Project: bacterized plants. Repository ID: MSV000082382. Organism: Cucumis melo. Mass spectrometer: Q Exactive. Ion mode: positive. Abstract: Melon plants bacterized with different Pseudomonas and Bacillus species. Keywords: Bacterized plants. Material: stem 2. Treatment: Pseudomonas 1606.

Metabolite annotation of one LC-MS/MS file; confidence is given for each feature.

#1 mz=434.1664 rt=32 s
mz 85.0286 abund 6 <C4H5O2+>, mz 198.0758 abund 5, mz 236.0923 abund 11 <C12H14NO4+>, mz 254.1026 abund 15 <C12H16NO5+>, mz 272.1129 abund 100 <C12H18NO6+>, mz 434.1662 abund 10 <precursor>
ID: Level 3: related to the [M+H]+ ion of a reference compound, OCC(O)C(OC1OC(CO)C(O)C(O)C1O)C(O)C(O)CNc1ccc(O)cc1, with -H2 (-2.0157 Da). That gives C18H27NO11 ([M+H]+). The link is tentative.

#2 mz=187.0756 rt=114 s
mz 83.0855 abund 1, mz 88.0217 abund 6, mz 144.0569 abund 8 <C10H8O+•>, mz 159.0807 abund 1 <C11H11O+ loss of CO>, mz 172.0519 abund 22 <C11H8O2+•>, mz 187.0754 abund 100 <precursor>
ID: Ion formula C12H11O2+; adduct and structure open. Estimated probability 0.99.

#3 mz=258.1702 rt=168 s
mz 75.8958 abund 1, mz 79.0543 abund 2 <C6H7+>, mz 80.0495 abund 5 <C5H6N+>, mz 81.0574 abund 1, mz 81.0699 abund 5 <C6H9+>, mz 86.0602 abund 1 <C4H8NO+>, mz 87.0439 abund 2 <C4H7O2+>, mz 87.1129 abund 1, mz 91.0474 abund 1, mz 91.0542 abund 2 <C7H7+>, mz 93.0698 abund 2 <C7H9+>, mz 95.0853 abund 2 <C7H11+>, mz 96.0805 abund 1 <C6H10N+>, mz 98.0600 abund 8 <C5H8NO+>, mz 108.0806 abund 2 <C7H10N+>, mz 109.1011 abund 2 <C8H13+>, mz 137.1203 abund 1, mz 150.1280 abund 2 <C10H16N+>, mz 154.1228 abund 14 <C9H16NO+>, mz 171.0891 abund 8, mz 174.0766 abund 5 <C7H12NO4+ loss of C6H12>, mz 189.0994 abund 22, mz 190.1038 abund 1, mz 240.1588 abund 8 <C13H22NO3+ loss of H2O>, mz 258.1699 abund 100 <precursor>
ID: Ion formula C13H24NO4+; adduct and structure open. Estimated probability 1.00.

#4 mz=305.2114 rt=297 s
mz 79.0544 abund 24 <C6H7+>, mz 81.0700 abund 30 <C6H9+>, mz 83.0858 abund 19 <C6H11+>, mz 85.0650 abund 14 <C5H9O+>, mz 90.9766 abund 13, mz 91.0544 abund 42 <C7H7+>, mz 93.0702 abund 27 <C7H9+>, mz 95.0857 abund 18 <C7H11+>, mz 97.1013 abund 23 <C7H13+>, mz 105.0700 abund 24 <C8H9+>, mz 107.0857 abund 24 <C8H11+>, mz 109.0651 abund 26 <C7H9O+>, mz 117.0700 abund 31 <C9H9+>, mz 119.0858 abund 41 <C9H11+>, mz 121.1012 abund 9 <C9H13+>, mz 125.0964 abund 31 <C8H13O+>, mz 129.0699 abund 14 <C10H9+>, mz 131.0859 abund 38 <C10H11+>, mz 133.1012 abund 21 <C10H13+>, mz 135.0806 abund 19 <C9H11O+>, mz 143.0856 abund 16 <C11H11+>, mz 145.1013 abund 43 <C11H13+>, mz 147.0805 abund 47 <C10H11O+>, mz 157.1013 abund 26 <C12H13+>, mz 159.1174 abund 25 <C12H15+>, mz 161.0966 abund 18 <C11H13O+>, mz 171.1176 abund 15 <C13H15+>, mz 173.1323 abund 8 <C13H17+>, mz 175.1120 abund 8 <C12H15O+>, mz 183.1171 abund 9, mz 201.1279 abund 17 <C14H17O+>, mz 203.1277 abund 22, mz 217.1589 abund 65 <C15H21O+ loss of C4H8O2>, mz 255.1730 abund 15, mz 273.1854 abund 100 <C18H25O2+ loss of CH4O>, mz 305.2095 abund 29 <precursor>
ID: Ion formula C19H29O3+; adduct and structure open. Estimated probability 1.00.

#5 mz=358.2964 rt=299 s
mz 81.0700 abund 23 <C6H9+>, mz 83.0491 abund 6 <C5H7O+>, mz 93.0698 abund 9 <C7H9+>, mz 95.0856 abund 12 <C7H11+>, mz 99.0804 abund 6 <C6H11O+>, mz 135.1173 abund 10 <C10H15+>, mz 137.0960 abund 7 <C9H13O+>, mz 141.1273 abund 9 <C9H17O+>, mz 145.1016 abund 8 <C11H13+>, mz 161.1327 abund 7 <C12H17+>, mz 277.2163 abund 38 <C18H29O2+ loss of C2H11NO2>, mz 295.2264 abund 100 <C18H31O3+ loss of C2H9NO>, mz 313.2365 abund 9 <C18H33O4+ loss of C2H7N>
ID: C20H40NO4+; most likely C20H36O4 as [M+NH4]+. No structure assigned. Class: Fatty Acyls. Estimated probability 0.97.

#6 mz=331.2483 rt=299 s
mz 75.0444 abund 100 <C3H7O2+>, mz 81.0701 abund 23 <C6H9+>, mz 83.0857 abund 23 <C6H11+>, mz 85.1013 abund 38 <C6H13+>, mz 87.0443 abund 6 <C4H7O2+>, mz 95.0856 abund 85 <C7H11+>, mz 97.1014 abund 12 <C7H13+>, mz 109.1013 abund 60 <C8H13+>, mz 123.1168 abund 15 <C9H15+>, mz 131.0703 abund 37 <C6H11O3+>, mz 165.1645 abund 8 <C12H21+>, mz 183.1745 abund 59 <C12H23O+>, mz 257.2113 abund 9 <C15H29O3+ loss of C3H6O2>, mz 331.2467 abund 19 <precursor>
ID: Ion formula C18H35O5+; adduct and structure open. Estimated probability 0.98.
Ranked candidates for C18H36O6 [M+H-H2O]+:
[3-(2,3-dihydroxypropoxy)-2-hydroxypropyl] dodecanoate, CCCCCCCCCCCC(=O)OCC(O)COCC(O)CO, p=15%
none of these, p=85%

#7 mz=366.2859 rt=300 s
mz 75.0444 abund 28 <C3H7O2+>, mz 81.0701 abund 6 <C6H9+>, mz 83.0856 abund 9 <C6H11+>, mz 85.1014 abund 14 <C6H13+>, mz 95.0857 abund 27 <C7H11+>, mz 97.1010 abund 3, mz 109.1013 abund 25 <C8H13+>, mz 123.1168 abund 4, mz 131.0703 abund 22 <C6H11O3+>, mz 165.1639 abund 4, mz 183.1744 abund 40 <C12H23O+>, mz 257.2113 abund 100 <C15H29O3+>, mz 331.2479 abund 87 <C18H35O5+ loss of H2O + NH3>
ID: C18H40NO6+; most likely C18H36O6 as [M+NH4]+. No structure assigned. Class: Glycerolipids. Estimated probability 1.00.
Ranked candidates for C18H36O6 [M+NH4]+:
[3-(2,3-dihydroxypropoxy)-2-hydroxypropyl] dodecanoate, CCCCCCCCCCCC(=O)OCC(O)COCC(O)CO, p=46%
[2-(2,3-dihydroxypropoxy)-3-hydroxypropyl] dodecanoate, CCCCCCCCCCCC(=O)OCC(CO)OCC(O)CO, p=4%
none of these, p=50%

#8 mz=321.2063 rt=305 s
mz 79.0544 abund 17 <C6H7+>, mz 81.0702 abund 13 <C6H9+>, mz 83.0858 abund 10 <C6H11+>, mz 91.0543 abund 8 <C7H7+>, mz 93.0700 abund 12 <C7H9+>, mz 97.1013 abund 45 <C7H13+>, mz 107.0492 abund 12 <C7H7O+>, mz 107.0856 abund 25 <C8H11+>, mz 109.0650 abund 3, mz 109.1013 abund 10 <C8H13+>, mz 111.0803 abund 3, mz 117.0702 abund 8 <C9H9+>, mz 119.0855 abund 8 <C9H11+>, mz 121.0649 abund 4, mz 125.0962 abund 52 <C8H13O+>, mz 135.0804 abund 31 <C9H11O+>, mz 137.0960 abund 8 <C9H13O+>, mz 147.0803 abund 3, mz 153.0915 abund 13 <C9H13O2+>, mz 159.0807 abund 52 <C11H11O+>, mz 161.0962 abund 4, mz 163.0759 abund 6 <C10H11O2+>, mz 173.0967 abund 4, mz 185.0967 abund 4, mz 187.1487 abund 8 <C14H19+>, mz 203.1278 abund 17 <C10H19O4+>, mz 215.1438 abund 10 <C15H19O+>, mz 233.1538 abund 21 <C15H21O2+ loss of C4H8O2>, mz 253.1585 abund 11 <C18H21O+ loss of CH8O3>, mz 271.1692 abund 30 <C18H23O2+ loss of CH6O2>, mz 289.1798 abund 100 <C18H25O3+ loss of CH4O>, mz 321.2044 abund 6 <precursor>
ID: C19H29O4+; most likely C19H28O4 as [M+H]+. No structure assigned. Estimated probability 0.95.

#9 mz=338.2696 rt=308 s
mz 79.0546 abund 20 <C6H7+>, mz 81.0701 abund 20 <C6H9+>, mz 83.0494 abund 6 <C5H7O+>, mz 83.0859 abund 6 <C6H11+>, mz 91.0540 abund 10 <C7H7+>, mz 93.0700 abund 10 <C7H9+>, mz 95.0854 abund 19 <C7H11+>, mz 97.1015 abund 13 <C7H13+>, mz 105.0700 abund 11 <C8H9+>, mz 107.0493 abund 5 <C7H7O+>, mz 107.0856 abund 30 <C8H11+>, mz 109.1012 abund 16 <C8H13+>, mz 117.0703 abund 5 <C9H9+>, mz 119.0856 abund 17 <C9H11+>, mz 121.1014 abund 17 <C9H13+>, mz 123.1169 abund 4 <C9H15+>, mz 125.0962 abund 12 <C8H13O+>, mz 131.0856 abund 12 <C10H11+>, mz 133.1008 abund 22 <C10H13+>, mz 145.1009 abund 6 <C11H13+>, mz 147.1175 abund 20 <C11H15+>, mz 149.0964 abund 48 <C10H13O+>, mz 159.1171 abund 6 <C12H15+>, mz 169.1226 abund 4 <C10H17O2+>, mz 173.1320 abund 6 <C13H17+>, mz 189.1116 abund 11, mz 197.1330 abund 4, mz 209.1533 abund 12 <C13H21O2+>, mz 219.1749 abund 5 <C15H23O+>, mz 229.1953 abund 6 <C17H25+>, mz 257.1886 abund 19, mz 275.2005 abund 100 <C18H27O2+ loss of C2H9NO>, mz 293.2123 abund 5 <C18H29O3+ loss of C2H7N>
ID: Ion formula C20H36NO3+; adduct and structure open. Estimated probability 0.99.

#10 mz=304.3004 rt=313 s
mz 91.0543 abund 42 <C7H7+>, mz 212.2374 abund 25 <C14H30N+ loss of C7H8>, mz 304.2997 abund 100 <precursor>
ID: [M]+ of C21H38N: Benzododecinium, CCCCCCCCCCCC[N+](C)(C)Cc1ccccc1, or an isomer much like it. Class: Benzene and substituted derivatives. Estimated probability 0.97.
Ranked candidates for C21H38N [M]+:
Benzododecinium, CCCCCCCCCCCC[N+](C)(C)Cc1ccccc1, p=97%
none of these, p=3%

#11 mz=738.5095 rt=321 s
mz 79.0543 abund 19 <C6H7+>, mz 81.0701 abund 48 <C6H9+>, mz 83.0858 abund 9 <C6H11+>, mz 93.0699 abund 11 <C7H9+>, mz 95.0856 abund 46 <C7H11+>, mz 97.1015 abund 11 <C7H13+>, mz 107.0854 abund 9 <C8H11+>, mz 109.1014 abund 27 <C8H13+>, mz 119.0856 abund 7 <C9H11+>, mz 121.1013 abund 10 <C9H13+>, mz 123.1165 abund 6 <C9H15+>, mz 131.0862 abund 6 <C10H11+>, mz 133.1014 abund 6 <C10H13+>, mz 135.1167 abund 8 <C10H15+>, mz 184.0737 abund 7 <C5H15NO4P+>, mz 304.2636 abund 83 <C20H34NO+>, mz 306.2789 abund 100 <C20H36NO+>, mz 335.2593 abund 39 <C21H35O3+>, mz 337.2727 abund 43, mz 402.9480 abund 5, mz 413.6655 abund 5, mz 420.4488 abund 5, mz 454.8336 abund 6, mz 515.6586 abund 6, mz 549.4868 abund 58 <C35H65O4+>, mz 595.4718 abund 26, mz 597.4888 abund 95 <C39H65O4+>, mz 687.2278 abund 6
ID: Ion formula C41H73NO8P+; adduct and structure open. Class: Glycerophospholipids. Estimated probability 0.99.

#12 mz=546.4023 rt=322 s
mz 85.1015 abund 22 <C6H13+>, mz 87.0443 abund 12 <C4H7O2+>, mz 89.0599 abund 100, mz 104.1070 abund 37, mz 121.0650 abund 37 <C8H9O+>, mz 133.0861 abund 63, mz 146.9825 abund 3, mz 147.0810 abund 11 <C10H11O+>, mz 149.0963 abund 5 <C10H13O+>, mz 163.1122 abund 3, mz 165.0911 abund 22 <C10H13O2+>, mz 177.1126 abund 17, mz 191.1071 abund 4, mz 209.1170 abund 10 <C12H17O3+>, mz 247.2056 abund 21 <C17H27O+>, mz 291.2322 abund 34 <C19H31O2+>, mz 335.2582 abund 9, mz 403.2328 abund 20 <C20H35O8+>, mz 487.2804 abund 19, mz 529.3748 abund 19 <C29H53O8+ loss of NH3>
ID: Ion formula C29H56NO8+; adduct and structure open. Class: Phenol ethers. Estimated probability 1.00.

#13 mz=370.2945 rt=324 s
mz 79.0544 abund 8 <C6H7+>, mz 81.0701 abund 28 <C6H9+>, mz 83.0859 abund 7 <C6H11+>, mz 85.1013 abund 26 <C6H13+>, mz 89.0598 abund 33, mz 91.0545 abund 7 <C7H7+>, mz 93.0700 abund 24 <C7H9+>, mz 95.0494 abund 4, mz 95.0856 abund 29 <C7H11+>, mz 105.0699 abund 3, mz 107.0856 abund 14 <C8H11+>, mz 109.1012 abund 20 <C8H13+>, mz 119.0857 abund 4, mz 121.0649 abund 84 <C8H9O+>, mz 121.1013 abund 16 <C9H13+>, mz 123.1169 abund 11 <C9H15+>, mz 131.0857 abund 9 <C10H11+>, mz 133.0860 abund 22, mz 133.1012 abund 3, mz 135.1166 abund 16 <C10H15+>, mz 139.0757 abund 3, mz 145.1015 abund 3, mz 147.1169 abund 9 <C11H15+>, mz 149.1331 abund 10 <C11H17+>, mz 159.1170 abund 9 <C12H15+>, mz 161.1328 abund 7 <C12H17+>, mz 163.1485 abund 8 <C12H19+>, mz 165.0915 abund 58 <C10H13O2+>, mz 173.1328 abund 7 <C13H17+>, mz 187.1485 abund 6 <C14H19+>, mz 227.1282 abund 100 <C12H19O4+>, mz 243.2114 abund 9 <C18H27+>, mz 261.2213 abund 28 <C18H29O+>, mz 335.2581 abund 4, mz 335.2949 abund 19, mz 352.3206 abund 4
ID: C21H40NO4+; most likely C21H36O4 as [M+NH4]+. No structure assigned. Estimated probability 0.93.

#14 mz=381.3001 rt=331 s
mz 81.0702 abund 9 <C6H9+>, mz 83.0856 abund 4, mz 95.0855 abund 10 <C7H11+>, mz 99.0805 abund 11 <C6H11O+>, mz 107.0856 abund 7 <C8H11+>, mz 109.1013 abund 6 <C8H13+>, mz 119.0857 abund 7 <C9H11+>, mz 121.1011 abund 6 <C9H13+>, mz 123.0805 abund 15 <C8H11O+>, mz 133.1013 abund 11 <C10H13+>, mz 135.1169 abund 8 <C10H15+>, mz 175.1488 abund 6 <C13H19+>, mz 179.1433 abund 38 <C12H19O+>, mz 189.1645 abund 5 <C14H21+>, mz 251.2009 abund 19 <C16H27O2+>, mz 293.2120 abund 13 <C18H29O3+ loss of C5H12O>, mz 293.2822 abund 3, mz 303.2683 abund 23 <C21H35O+ loss of C2H6O3>, mz 321.2786 abund 8 <C21H37O2+ loss of C2H4O2>, mz 331.2635 abund 69 <C22H35O2+ loss of CH6O2>, mz 349.2741 abund 100 <C22H37O3+ loss of CH4O>, mz 363.2898 abund 50 <C23H39O3+ loss of H2O>
ID: Ion formula C23H41O4+; adduct and structure open. Estimated probability 0.99.

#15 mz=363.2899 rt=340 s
mz 81.0701 abund 4 <C6H9+>, mz 83.0858 abund 2 <C6H11+>, mz 93.0698 abund 2 <C7H9+>, mz 95.0856 abund 5 <C7H11+>, mz 99.0806 abund 1, mz 107.0856 abund 2 <C8H11+>, mz 109.0651 abund 3 <C7H9O+>, mz 109.1012 abund 3 <C8H13+>, mz 111.0805 abund 1, mz 119.0856 abund 2 <C9H11+>, mz 121.1010 abund 2 <C9H13+>, mz 123.0805 abund 22 <C8H11O+>, mz 123.1168 abund 2 <C9H15+>, mz 133.1012 abund 2 <C10H13+>, mz 137.0961 abund 3 <C9H13O+>, mz 147.1168 abund 2 <C11H15+>, mz 149.0964 abund 1, mz 149.1325 abund 3 <C11H17+>, mz 161.1324 abund 2 <C12H17+>, mz 165.1277 abund 2 <C11H17O+>, mz 179.1432 abund 26 <C12H19O+>, mz 233.1902 abund 1, mz 275.2011 abund 1, mz 289.2517 abund 2, mz 295.2278 abund 1, mz 307.2265 abund 10 <C19H31O3+ loss of C4H8>, mz 331.2629 abund 7 <C22H35O2+ loss of CH4O>, mz 363.2898 abund 100 <precursor>
ID: Ion formula C23H39O3+; adduct and structure open. Estimated probability 0.98.

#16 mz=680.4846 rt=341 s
mz 95.0857 abund 7 <C7H11+>, mz 107.0856 abund 7 <C8H11+>, mz 135.0358 abund 4, mz 147.0474 abund 10, mz 159.0403 abund 5, mz 179.1425 abund 7 <C12H19O+>, mz 184.0734 abund 49 <C5H15NO4P+>, mz 191.0740 abund 5, mz 199.2220 abund 5, mz 227.1271 abund 7, mz 309.9781 abund 5, mz 327.0793 abund 11 <C18H16O4P+>, mz 343.3770 abund 5, mz 383.1405 abund 37 <C22H24O4P+>, mz 439.2036 abund 62 <C26H32O4P+>, mz 495.2666 abund 100 <C30H40O4P+>, mz 506.6571 abund 6, mz 551.3301 abund 47 <C34H48O4P+>, mz 607.3908 abund 50 <C38H56O4P+ loss of C4H11N>, mz 640.1448 abund 6, mz 663.4509 abund 36
ID: Ion formula C42H67NO4P+; adduct and structure open. Class: Organic phosphoric acids and derivatives. Estimated probability 0.94.

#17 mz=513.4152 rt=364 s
mz 81.0698 abund 28 <C6H9+>, mz 83.0858 abund 21 <C6H11+>, mz 85.1014 abund 27 <C6H13+>, mz 95.0855 abund 65 <C7H11+>, mz 97.1015 abund 4, mz 109.1013 abund 62 <C8H13+>, mz 113.0600 abund 6 <C6H9O2+>, mz 123.1167 abund 12 <C9H15+>, mz 183.1745 abund 43 <C12H23O+>, mz 257.2111 abund 100 <C15H29O3+>, mz 313.2361 abund 6, mz 331.2479 abund 12 <C18H35O5+>, mz 513.4095 abund 29 <precursor>
ID: Tentative composition C30H57O6+. Estimated probability 0.76.
